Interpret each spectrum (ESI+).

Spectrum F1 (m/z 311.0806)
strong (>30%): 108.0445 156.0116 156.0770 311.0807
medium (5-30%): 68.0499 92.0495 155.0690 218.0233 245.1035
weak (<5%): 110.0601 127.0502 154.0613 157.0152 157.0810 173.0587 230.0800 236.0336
Putatively Sulfadimethoxine (C12H14N4O4S, [M+H]+): COc1cc(NS(=O)(=O)c2ccc(N)cc2)nc(OC)n1 Alternative with the same formula: Sulfadoxine (COc1ncnc(NS(=O)(=O)c2ccc(N)cc2)c1OC). Belongs to Benzenoids / Benzene and substituted derivatives. tR 3.5 min.
Assigned peaks: m/z 311.0807 C12H15N4O4S+ (precursor) | m/z 245.1035 C12H13N4O2+ loss of H2O2S | m/z 218.0233 C6H8N3O4S+ loss of C6H7N | m/z 156.0770 C6H10N3O2+ | m/z 156.0116 C6H6NO2S+ | m/z 154.0613 C6H8N3O2+ | m/z 127.0502 C5H7N2O2+ | m/z 110.0601 C6H8NO+ | m/z 108.0445 C6H6NO+ | m/z 92.0495 C6H6N+

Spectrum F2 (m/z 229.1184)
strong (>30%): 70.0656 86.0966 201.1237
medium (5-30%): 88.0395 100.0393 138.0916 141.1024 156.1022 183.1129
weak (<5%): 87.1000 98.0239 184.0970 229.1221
Ion formula C10H17N2O4+; adduct and structure open. Likely class: Carboxylic acids and derivatives. tR 3.5 min.
Assigned peaks: m/z 201.1237 C9H17N2O3+ loss of CO | m/z 184.0970 C9H14NO3+ loss of CH3NO | m/z 183.1129 C9H15N2O2+ loss of CH2O2 | m/z 156.1022 C8H14NO2+ loss of C2H3NO2 | m/z 141.1024 C7H13N2O+ loss of C3H4O3 | m/z 138.0916 C8H12NO+ loss of C2H5NO3 | m/z 100.0393 C4H6NO2+ | m/z 98.0239 C4H4NO2+ | m/z 88.0395 C3H6NO2+ | m/z 86.0966 C5H12N+ | m/z 70.0656 C4H8N+

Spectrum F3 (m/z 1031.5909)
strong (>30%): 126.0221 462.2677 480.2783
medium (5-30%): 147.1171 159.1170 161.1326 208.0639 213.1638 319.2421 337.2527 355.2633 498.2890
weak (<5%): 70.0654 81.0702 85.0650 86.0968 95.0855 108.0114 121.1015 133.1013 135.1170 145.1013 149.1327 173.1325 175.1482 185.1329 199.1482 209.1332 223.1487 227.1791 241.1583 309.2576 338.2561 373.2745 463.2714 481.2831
Ion formula C52H91N2O14S2+; adduct and structure open. Likely class: Steroids and steroid derivatives. tR 3.6 min.
Assigned peaks: m/z 498.2890 C26H44NO6S+ | m/z 480.2783 C26H42NO5S+ | m/z 462.2677 C26H40NO4S+ | m/z 355.2633 C24H35O2+ | m/z 213.1638 C16H21+ | m/z 208.0639 C7H14NO4S+ | m/z 199.1482 C15H19+ | m/z 175.1482 C13H19+ | m/z 173.1325 C13H17+ | m/z 161.1326 C12H17+ | m/z 159.1170 C12H15+ | m/z 147.1171 C11H15+ | m/z 126.0221 C2H8NO3S+
Possible structures for C26H45NO7S [2M+H]+ (probability): taurohyocholic acid, CC(CCC(=O)NCCS(=O)(=O)O)C1CCC2C3C(O)C(O)C4CC(O)CCC4(C)C3CCC12C 0.30 | something else 0.70

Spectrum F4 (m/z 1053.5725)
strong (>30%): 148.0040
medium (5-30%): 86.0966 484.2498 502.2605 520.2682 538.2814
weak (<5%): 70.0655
Ion formula C52H90N2NaO14S2+; adduct and structure open. Likely class: Steroids and steroid derivatives. tR 3.7 min.
Assigned peaks: m/z 86.0966 C5H12N+ | m/z 70.0655 C4H8N+
Possible structures for C26H45NO7S [2M+Na]+ (probability): taurohyocholic acid, CC(CCC(=O)NCCS(=O)(=O)O)C1CCC2C3C(O)C(O)C4CC(O)CCC4(C)C3CCC12C 0.13 | Taurocholic acid, CC(CCC(=O)NCCS(=O)(=O)O)C1CCC2C3C(O)CC4CC(O)CCC4(C)C3CC(O)C12C 0.07 | something else 0.80

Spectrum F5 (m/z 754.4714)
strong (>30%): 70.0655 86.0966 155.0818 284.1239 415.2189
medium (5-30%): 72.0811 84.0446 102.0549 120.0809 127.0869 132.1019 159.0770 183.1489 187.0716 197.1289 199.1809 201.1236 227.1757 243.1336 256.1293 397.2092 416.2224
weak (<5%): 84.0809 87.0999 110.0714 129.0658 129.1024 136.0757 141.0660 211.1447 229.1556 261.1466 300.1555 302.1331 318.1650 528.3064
Likely formula C36H63N7O10 ([M+H]+, ion C36H64N7O10+). tR 3.7 min.
Assigned peaks: m/z 415.2189 C18H31N4O7+ | m/z 284.1239 C12H18N3O5+ | m/z 256.1293 C11H18N3O4+ | m/z 243.1336 C11H19N2O4+ | m/z 227.1757 C12H23N2O2+ | m/z 201.1236 C9H17N2O3+ | m/z 199.1809 C11H23N2O+ | m/z 197.1289 C10H17N2O2+ | m/z 187.0716 C7H11N2O4+ | m/z 183.1489 C10H19N2O+ | m/z 159.0770 C6H11N2O3+ | m/z 155.0818 C7H11N2O2+ | m/z 132.1019 C6H14NO2+ | m/z 127.0869 C6H11N2O+ | m/z 120.0809 C8H10N+ | m/z 102.0549 C4H8NO2+ | m/z 86.0966 C5H12N+ | m/z 84.0446 C4H6NO+ | m/z 72.0811 C4H10N+ | m/z 70.0655 C4H8N+

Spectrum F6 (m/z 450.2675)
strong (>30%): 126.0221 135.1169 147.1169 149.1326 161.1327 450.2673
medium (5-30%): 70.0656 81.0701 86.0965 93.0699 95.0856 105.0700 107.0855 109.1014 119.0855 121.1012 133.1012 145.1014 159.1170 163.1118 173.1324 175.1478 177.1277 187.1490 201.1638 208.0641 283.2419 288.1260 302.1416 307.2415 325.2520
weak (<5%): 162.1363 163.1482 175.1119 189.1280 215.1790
Ion formula C25H40NO4S+; adduct and structure open. Likely class: Steroids and steroid derivatives. tR 3.7 min.
Assigned peaks: m/z 450.2673 C25H40NO4S+ (precursor) | m/z 325.2520 C23H33O+ | m/z 307.2415 C23H31+ | m/z 302.1416 C14H24NO4S+ | m/z 288.1260 C13H22NO4S+ | m/z 283.2419 C21H31+ | m/z 215.1790 C16H23+ | m/z 208.0641 C7H14NO4S+ | m/z 201.1638 C15H21+ | m/z 189.1280 C13H17O+ | m/z 187.1490 C14H19+ | m/z 177.1277 C12H17O+ | m/z 175.1478 C13H19+ | m/z 175.1119 C12H15O+ | m/z 173.1324 C13H17+ | m/z 163.1482 C12H19+ | m/z 163.1118 C11H15O+ | m/z 161.1327 C12H17+ | m/z 159.1170 C12H15+ | m/z 149.1326 C11H17+ | m/z 147.1169 C11H15+ | m/z 145.1014 C11H13+ | m/z 135.1169 C10H15+ | m/z 133.1012 C10H13+ | m/z 126.0221 C2H8NO3S+ | m/z 121.1012 C9H13+ | m/z 119.0855 C9H11+ | m/z 109.1014 C8H13+ | m/z 107.0855 C8H11+ | m/z 105.0700 C8H9+ | m/z 95.0856 C7H11+ | m/z 93.0699 C7H9+ | m/z 86.0965 C5H12N+ | m/z 81.0701 C6H9+ | m/z 70.0656 C4H8N+

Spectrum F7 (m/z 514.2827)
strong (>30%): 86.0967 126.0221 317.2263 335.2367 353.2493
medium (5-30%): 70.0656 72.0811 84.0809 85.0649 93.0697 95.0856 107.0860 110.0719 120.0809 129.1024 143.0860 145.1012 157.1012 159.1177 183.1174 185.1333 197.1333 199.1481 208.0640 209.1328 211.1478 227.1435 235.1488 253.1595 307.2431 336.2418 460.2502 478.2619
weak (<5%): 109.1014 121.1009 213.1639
Likely formula C26H43NO7S ([M+H]+, ion C26H44NO7S+). Likely class: Steroids and steroid derivatives. tR 3.8 min.
Assigned peaks: m/z 478.2619 C26H40NO5S+ loss of 2 H2O | m/z 460.2502 C26H38NO4S+ loss of 3 H2O | m/z 353.2493 C24H33O2+ | m/z 335.2367 C24H31O+ | m/z 317.2263 C24H29+ | m/z 307.2431 C23H31+ | m/z 253.1595 C18H21O+ | m/z 235.1488 C18H19+ | m/z 227.1435 C16H19O+ | m/z 213.1639 C16H21+ | m/z 211.1478 C16H19+ | m/z 209.1328 C16H17+ | m/z 208.0640 C7H14NO4S+ | m/z 199.1481 C15H19+ | m/z 197.1333 C15H17+ | m/z 185.1333 C14H17+ | m/z 183.1174 C14H15+ | m/z 159.1177 C12H15+ | m/z 157.1012 C12H13+ | m/z 145.1012 C11H13+ | m/z 143.0860 C11H11+ | m/z 126.0221 C2H8NO3S+ | m/z 121.1009 C9H13+ | m/z 120.0809 C8H10N+ | m/z 109.1014 C8H13+ | m/z 107.0860 C8H11+ | m/z 95.0856 C7H11+ | m/z 93.0697 C7H9+ | m/z 86.0967 C5H12N+ | m/z 85.0649 C5H9O+ | m/z 84.0809 C5H10N+ | m/z 72.0811 C4H10N+ | m/z 70.0656 C4H8N+
Possible structures for C26H43NO7S [M+H]+ (probability): 7-oxo-taurodeoxycholate, CC(CCC(=O)NCCS(=O)(=O)O)C1CCC2C3C(=O)CC4CC(O)CCC4(C)C3CC(O)C12C 0.18 | CC(CCC(=O)NCCS(=O)(=O)O)C1CCC2C3C(=O)C(O)C4CC(O)CCC4(C)C3CCC12C (in silico) 0.04 | CC(CCC(=O)NCCS(=O)(=O)O)C1CC(O)C2=C3CCC4CC(O)CCC4(C)C3CC(O)C21C (in silico) 0.03 | something else 0.75

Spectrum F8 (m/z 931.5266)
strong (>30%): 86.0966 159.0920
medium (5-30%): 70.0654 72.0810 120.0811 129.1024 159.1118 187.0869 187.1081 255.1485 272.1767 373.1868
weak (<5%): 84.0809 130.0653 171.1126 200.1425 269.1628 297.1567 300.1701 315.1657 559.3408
Ion formula C44H71N10O12+; adduct and structure open. tR 3.8 min.
Assigned peaks: m/z 272.1767 C16H22N3O+ | m/z 187.1081 C8H15N2O3+ | m/z 187.0869 C11H11N2O+ | m/z 159.0920 C10H11N2+ | m/z 120.0811 C8H10N+ | m/z 86.0966 C5H12N+ | m/z 72.0810 C4H10N+ | m/z 70.0654 C4H8N+

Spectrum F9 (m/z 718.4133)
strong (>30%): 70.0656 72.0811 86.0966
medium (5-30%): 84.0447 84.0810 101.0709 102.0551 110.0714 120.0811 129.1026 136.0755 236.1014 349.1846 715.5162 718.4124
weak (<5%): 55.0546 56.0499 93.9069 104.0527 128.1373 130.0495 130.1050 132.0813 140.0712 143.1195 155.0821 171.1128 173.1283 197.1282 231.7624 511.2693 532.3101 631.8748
Ion formula C35H56N7O9+; adduct and structure open. This ion alone may not settle the call. tR 3.8 min.
Assigned peaks: m/z 718.4124 C35H56N7O9+ (precursor) | m/z 532.3101 C22H42N7O8+ | m/z 197.1282 C10H17N2O2+ | m/z 173.1283 C8H17N2O2+ | m/z 155.0821 C7H11N2O2+ | m/z 136.0755 C8H10NO+ | m/z 132.0813 C9H10N+ | m/z 120.0811 C8H10N+ | m/z 110.0714 C5H8N3+ | m/z 102.0551 C4H8NO2+ | m/z 101.0709 C4H9N2O+ | m/z 86.0966 C5H12N+ | m/z 84.0810 C5H10N+ | m/z 84.0447 C4H6NO+ | m/z 72.0811 C4H10N+ | m/z 70.0656 C4H8N+ | m/z 56.0499 C3H6N+

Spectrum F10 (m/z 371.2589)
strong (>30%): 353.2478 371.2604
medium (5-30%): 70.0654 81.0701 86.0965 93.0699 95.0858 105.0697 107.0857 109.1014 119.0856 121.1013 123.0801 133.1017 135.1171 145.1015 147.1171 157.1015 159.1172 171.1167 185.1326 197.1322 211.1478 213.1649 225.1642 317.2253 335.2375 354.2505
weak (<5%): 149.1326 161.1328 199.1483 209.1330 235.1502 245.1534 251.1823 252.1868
Ion formula C24H35O3+; adduct and structure open. Likely class: Steroids and steroid derivatives. tR 3.9 min.
Assigned peaks: m/z 371.2604 C24H35O3+ (precursor) | m/z 353.2478 C24H33O2+ loss of H2O | m/z 335.2375 C24H31O+ loss of 2 H2O | m/z 317.2253 C24H29+ loss of 3 H2O | m/z 225.1642 C17H21+ | m/z 213.1649 C16H21+ | m/z 211.1478 C16H19+ | m/z 209.1330 C16H17+ | m/z 199.1483 C15H19+ | m/z 197.1322 C15H17+ | m/z 185.1326 C14H17+ | m/z 171.1167 C13H15+ | m/z 161.1328 C12H17+ | m/z 159.1172 C12H15+ | m/z 157.1015 C12H13+ | m/z 149.1326 C11H17+ | m/z 147.1171 C11H15+ | m/z 145.1015 C11H13+ | m/z 135.1171 C10H15+ | m/z 133.1017 C10H13+ | m/z 123.0801 C8H11O+ | m/z 121.1013 C9H13+ | m/z 119.0856 C9H11+ | m/z 109.1014 C8H13+ | m/z 107.0857 C8H11+ | m/z 105.0697 C8H9+ | m/z 95.0858 C7H11+ | m/z 93.0699 C7H9+ | m/z 81.0701 C6H9+

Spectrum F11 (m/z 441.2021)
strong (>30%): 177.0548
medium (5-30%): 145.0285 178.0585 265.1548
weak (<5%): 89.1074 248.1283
C24H28N2O6, seen as [M+H]+. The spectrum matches Diferuloyl putrescine, COc1cc(C=CC(=O)NCCCCNC(=O)C=Cc2ccc(O)c(OC)c2)ccc1O (MSI level 2). (Phenols). tR 3.9 min.
Assigned peaks: m/z 265.1548 C14H21N2O3+ from *NCCCCNC(=O)C=Cc1ccc(O)c(OC)c1 | m/z 248.1283 C14H18NO3+ from *CCCCNC(=O)C=Cc1ccc(O)c(OC)c1 | m/z 177.0548 C10H9O3+ feruloyl acylium | m/z 145.0285 C9H5O2+

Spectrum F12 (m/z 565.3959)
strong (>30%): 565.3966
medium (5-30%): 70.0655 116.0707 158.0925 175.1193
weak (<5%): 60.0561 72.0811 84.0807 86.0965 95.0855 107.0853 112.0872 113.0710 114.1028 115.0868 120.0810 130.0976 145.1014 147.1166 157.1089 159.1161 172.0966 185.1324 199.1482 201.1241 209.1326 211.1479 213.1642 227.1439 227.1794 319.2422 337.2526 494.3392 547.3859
[M+H]+ of Arg-CA (C30H52N4O6); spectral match. CC(CCC(=O)NC(CCCN=C(N)N)C(=O)O)C1CCC2C3C(O)CC4CC(O)CCC4(C)C3CC(O)C12C Isomers are not excluded. tR 4.0 min.
Assigned peaks: m/z 565.3966 C30H53N4O6+ (precursor) | m/z 547.3859 C30H51N4O5+ loss of H2O | m/z 494.3392 C30H44N3O3+ loss of H9NO3 | m/z 227.1794 C17H23+ | m/z 227.1439 C16H19O+ | m/z 213.1642 C16H21+ | m/z 211.1479 C16H19+ | m/z 209.1326 C16H17+ | m/z 199.1482 C15H19+ | m/z 185.1324 C14H17+ | m/z 175.1193 C6H15N4O2+ from *NC(CCCN=C(N)N)C(=O)O | m/z 159.1161 C12H15+ | m/z 158.0925 C6H12N3O2+ from *C(CCCN=C(N)N)C(=O)O | m/z 147.1166 C11H15+ | m/z 145.1014 C11H13+ | m/z 130.0976 C5H12N3O+ | m/z 116.0707 C5H10NO2+ | m/z 115.0868 C5H11N2O+ | m/z 114.1028 C5H12N3+ | m/z 113.0710 C5H9N2O+ | m/z 112.0872 C5H10N3+ | m/z 107.0853 C8H11+ | m/z 95.0855 C7H11+ | m/z 72.0811 C4H10N+ | m/z 70.0655 C4H8N+

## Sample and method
Organism: Mus musculus
Mass spectrometer: Q Exactive
Preparation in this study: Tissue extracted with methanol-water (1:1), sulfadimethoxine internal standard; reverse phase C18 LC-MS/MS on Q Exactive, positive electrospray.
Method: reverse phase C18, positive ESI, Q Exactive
Material: jejunum
Extract: methanol-water (1:1)
Title: ABX 3D Mouse Plates 1-16
